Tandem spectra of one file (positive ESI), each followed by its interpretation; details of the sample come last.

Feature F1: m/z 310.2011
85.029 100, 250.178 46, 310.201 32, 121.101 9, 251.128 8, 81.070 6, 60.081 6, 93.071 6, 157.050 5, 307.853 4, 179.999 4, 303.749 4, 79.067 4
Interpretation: CAR 10:3, C17H27NO4, [M+H]+; acylcarnitine by its class-specific fragments. It comes off at 3.3 min.
Peak assignments: m/z 60.081 C3H10N+; m/z 81.070 C6H9+; m/z 85.029 C4H5O2+; m/z 93.071 C7H9+; m/z 121.101 C9H13+; m/z 157.050 C7H9O4+; m/z 251.128 C14H19O4+ (loss of C3H9N); m/z 310.201 C17H28NO4+ precursor

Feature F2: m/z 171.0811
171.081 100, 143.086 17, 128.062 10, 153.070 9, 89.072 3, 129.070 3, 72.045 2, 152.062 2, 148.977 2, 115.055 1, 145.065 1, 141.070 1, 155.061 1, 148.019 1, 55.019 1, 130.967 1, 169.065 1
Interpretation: The ion is C12H11O+. (p = 1.00). It comes off at 3.4 min.
Peak assignments: m/z 55.019 C3H3O+; m/z 115.055 C9H7+ (loss of C3H4O); m/z 128.062 C10H8+•; m/z 129.070 C10H9+ (loss of C2H2O); m/z 141.070 C11H9+ (loss of CH2O); m/z 143.086 C11H11+ (loss of CO); m/z 145.065 C10H9O+ (loss of C2H2); m/z 152.062 C12H8+•; m/z 153.070 C12H9+ (loss of H2O); m/z 171.081 C12H11O+ precursor

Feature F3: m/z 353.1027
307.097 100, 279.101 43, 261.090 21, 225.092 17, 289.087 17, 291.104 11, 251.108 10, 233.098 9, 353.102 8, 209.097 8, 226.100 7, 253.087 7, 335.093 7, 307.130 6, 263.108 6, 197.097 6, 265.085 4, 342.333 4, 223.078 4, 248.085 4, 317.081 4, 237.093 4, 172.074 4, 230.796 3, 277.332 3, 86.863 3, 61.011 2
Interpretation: The ion is C20H17O6+. (p = 0.99). It comes off at 3.5 min.
Peak assignments: m/z 197.097 C14H13O+; m/z 209.097 C15H13O+; m/z 225.092 C15H13O2+; m/z 253.087 C16H13O3+; m/z 263.108 C18H15O2+ (loss of C2H2O4); m/z 279.101 C18H15O3+ (loss of C2H2O3); m/z 289.087 C19H13O3+ (loss of CH2O2 + H2O); m/z 307.097 C19H15O4+ (loss of CH2O2); m/z 335.093 C20H15O5+ (loss of H2O); m/z 353.102 C20H17O6+ precursor

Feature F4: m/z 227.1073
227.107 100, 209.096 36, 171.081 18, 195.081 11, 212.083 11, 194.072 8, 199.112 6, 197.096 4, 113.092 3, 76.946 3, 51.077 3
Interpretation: The ion is C15H15O2+. (p = 1.00). It comes off at 3.5 min.
Peak assignments: m/z 171.081 C12H11O+ (loss of C3H4O); m/z 194.072 C14H10O+•; m/z 195.081 C14H11O+ (loss of CH4O); m/z 197.096 C14H13O+ (loss of CH2O); m/z 199.112 C14H15O+ (loss of CO); m/z 209.096 C15H13O+ (loss of H2O); m/z 227.107 C15H15O2+ precursor

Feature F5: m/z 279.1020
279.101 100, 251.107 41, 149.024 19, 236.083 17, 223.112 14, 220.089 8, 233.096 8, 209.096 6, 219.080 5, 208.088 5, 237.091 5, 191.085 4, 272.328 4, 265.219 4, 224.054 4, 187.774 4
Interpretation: The ion is C18H15O3+. (p = 0.99). It comes off at 3.5 min.
Peak assignments: m/z 149.024 C8H5O3+; m/z 191.085 C15H11+ (loss of C3H4O3); m/z 208.088 C15H12O+•; m/z 209.096 C15H13O+ (loss of C3H2O2); m/z 219.080 C16H11O+ (loss of C2H4O2); m/z 220.089 C16H12O+•; m/z 223.112 C16H15O+ (loss of C2O2); m/z 233.096 C17H13O+ (loss of CH2O2); m/z 236.083 C16H12O2+•; m/z 237.091 C16H13O2+ (loss of C2H2O); m/z 251.107 C17H15O2+ (loss of CO); m/z 279.101 C18H15O3+ precursor

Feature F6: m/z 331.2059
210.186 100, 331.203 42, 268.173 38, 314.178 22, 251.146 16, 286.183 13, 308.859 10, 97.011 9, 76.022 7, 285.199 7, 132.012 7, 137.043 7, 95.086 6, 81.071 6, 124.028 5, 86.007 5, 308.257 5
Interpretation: The ion is C16H31N2O3S+. Likely class: Carboxylic acids and derivatives. (p = 0.96). It comes off at 3.3 min.
Peak assignments: m/z 76.022 C2H6NS+; m/z 81.071 C6H9+; m/z 86.007 C3H4NS+; m/z 95.086 C7H11+; m/z 97.011 C5H5S+; m/z 132.012 C4H6NO2S+; m/z 137.043 C8H9S+; m/z 210.186 C13H24NO+; m/z 251.146 C15H23OS+ (loss of CH8N2O2); m/z 268.173 C15H26NOS+ (loss of CH5NO2); m/z 285.199 C15H29N2OS+ (loss of CH2O2); m/z 286.183 C15H28NO2S+ (loss of CH3NO); m/z 331.203 C16H31N2O3S+ precursor

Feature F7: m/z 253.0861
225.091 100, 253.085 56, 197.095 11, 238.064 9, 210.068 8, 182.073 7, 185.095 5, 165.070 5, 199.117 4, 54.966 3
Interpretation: The ion is C16H13O3+. (p = 1.00). It comes off at 3.5 min.
Peak assignments: m/z 165.070 C13H9+ (loss of C3H4O3); m/z 225.091 C15H13O2+ (loss of CO); m/z 253.085 C16H13O3+ precursor

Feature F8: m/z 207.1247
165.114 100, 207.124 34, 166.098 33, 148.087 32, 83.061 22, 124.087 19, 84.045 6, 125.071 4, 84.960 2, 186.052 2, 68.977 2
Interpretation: The ion is C10H15N4O+. (p = 0.95). It comes off at 3.1 min.
Peak assignments: m/z 83.061 C4H7N2+; m/z 84.045 C4H6NO+; m/z 124.087 C6H10N3+ (loss of C4H5NO); m/z 148.087 C8H10N3+ (loss of C2H5NO); m/z 165.114 C8H13N4+ (loss of C2H2O); m/z 166.098 C8H12N3O+ (loss of C2H3N); m/z 207.124 C10H15N4O+ precursor

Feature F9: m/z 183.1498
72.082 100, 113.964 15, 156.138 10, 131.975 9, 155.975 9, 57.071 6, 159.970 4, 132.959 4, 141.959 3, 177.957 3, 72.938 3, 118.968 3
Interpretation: Likely formula C10H18N2O ([M+H]+, ion C10H19N2O+). (p = 0.97). It comes off at 3.1 min.
Peak assignments: m/z 57.071 C4H9+; m/z 72.082 C4H10N+; m/z 156.138 C9H18NO+ (loss of HCN)

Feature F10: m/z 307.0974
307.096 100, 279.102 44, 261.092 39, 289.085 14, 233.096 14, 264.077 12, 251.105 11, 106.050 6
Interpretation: The ion is C19H15O4+. (p = 0.99). It comes off at 3.5 min.
Ranked candidates for C19H14O4 [M+H]+: 1,6,6-trimethylnaphtho[1,2-g][1]benzofuran-7,10,11-trione, Cc1coc2c1C(=O)C(=O)c1c-2ccc2c1C=CC(=O)C2(C)C: 0.16; 8-benzoyl-5-hydroxy-2,7-dimethylnaphthalene-1,4-dione, CC1=CC(=O)c2c(O)cc(C)c(C(=O)c3ccccc3)c2C1=O: 0.06; 4,5-dihydroxy-9-methoxy-2-methylbenzo[b]fluoren-10-one, COc1cccc2c1C(=O)C1=Cc3cc(C)cc(O)c3C1=C2O: 0.05; other: 0.73
Peak assignments: m/z 233.096 C17H13O+ (loss of C2H2O3); m/z 261.092 C18H13O2+ (loss of CH2O2); m/z 279.102 C18H15O3+ (loss of CO); m/z 307.096 C19H15O4+ precursor

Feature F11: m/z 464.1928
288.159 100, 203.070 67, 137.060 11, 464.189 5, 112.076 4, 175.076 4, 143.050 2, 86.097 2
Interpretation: Likely formula C23H29NO9 ([M+H]+, ion C23H30NO9+). Likely class: Organooxygen compounds. (p = 0.99). It comes off at 3.3 min.
Ranked candidates for C23H29NO9 [M+H]+: COc1cc(C=CC=CC(=O)N2CCCCC2)ccc1OC1OC(C(=O)O)C(O)C(O)C1O (in silico): 0.21; COc1ccc(C=CC=CC(=O)N2CCCCC2)cc1OC1OC(C(=O)O)C(O)C(O)C1O (in silico): 0.03; other: 0.76
Peak assignments: m/z 137.060 C8H9O2+; m/z 203.070 C12H11O3+; m/z 288.159 C17H22NO3+; m/z 464.189 C23H30NO9+ precursor

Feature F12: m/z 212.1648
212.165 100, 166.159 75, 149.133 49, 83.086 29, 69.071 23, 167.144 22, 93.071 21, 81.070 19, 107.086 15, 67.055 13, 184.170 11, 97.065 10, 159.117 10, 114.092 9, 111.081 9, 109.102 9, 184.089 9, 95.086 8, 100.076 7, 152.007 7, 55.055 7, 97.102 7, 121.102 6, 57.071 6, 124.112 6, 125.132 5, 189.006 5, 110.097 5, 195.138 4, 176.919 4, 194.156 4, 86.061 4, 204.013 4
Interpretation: The ion is C12H22NO2+. (p = 1.00). It comes off at 3.5 min.
Ranked candidates: azacyclotridecane-2,13-dione, O=C1CCCCCCCCCCC(=O)N1 as [M+H]+: 0.16; 12-amino-12-oxododecanoic acid, NC(=O)CCCCCCCCCCC(=O)O as [M+H-H2O]+ (in silico): 0.09; other: 0.75
Peak assignments: m/z 55.055 C4H7+; m/z 57.071 C4H9+; m/z 67.055 C5H7+; m/z 69.071 C5H9+; m/z 81.070 C6H9+; m/z 83.086 C6H11+; m/z 86.061 C4H8NO+; m/z 93.071 C7H9+; m/z 95.086 C7H11+; m/z 97.065 C6H9O+; m/z 97.102 C7H13+; m/z 100.076 C5H10NO+; m/z 107.086 C8H11+; m/z 109.102 C8H13+; m/z 110.097 C7H12N+; m/z 111.081 C7H11O+; m/z 114.092 C6H12NO+ (loss of C6H10O); m/z 121.102 C9H13+ (loss of C3H9NO2); m/z 124.112 C8H14N+ (loss of C4H8O2); m/z 125.132 C9H17+ (loss of C3H5NO2); m/z 149.133 C11H17+ (loss of CH5NO2); m/z 159.117 C12H15+ (loss of 2 H2O + NH3); m/z 166.159 C11H20N+ (loss of CH2O2); m/z 167.144 C11H19O+ (loss of CH3NO); m/z 184.170 C11H22NO+ (loss of CO); m/z 195.138 C12H19O2+ (loss of NH3); m/z 212.165 C12H22NO2+ precursor

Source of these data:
Species: Homo sapiens
Instrument: Q Exactive
Sample metadata: clinical group: rheumatoid arthritis; extract: methanol-water (1:1); treatment: anti-inflammatory diet; material: blood plasma; method: C18 reverse phase, ESI positive, Q Exactive; time: visit T1
Data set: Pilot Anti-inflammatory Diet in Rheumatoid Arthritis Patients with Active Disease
Keywords: rheumatoid arthritis, diet
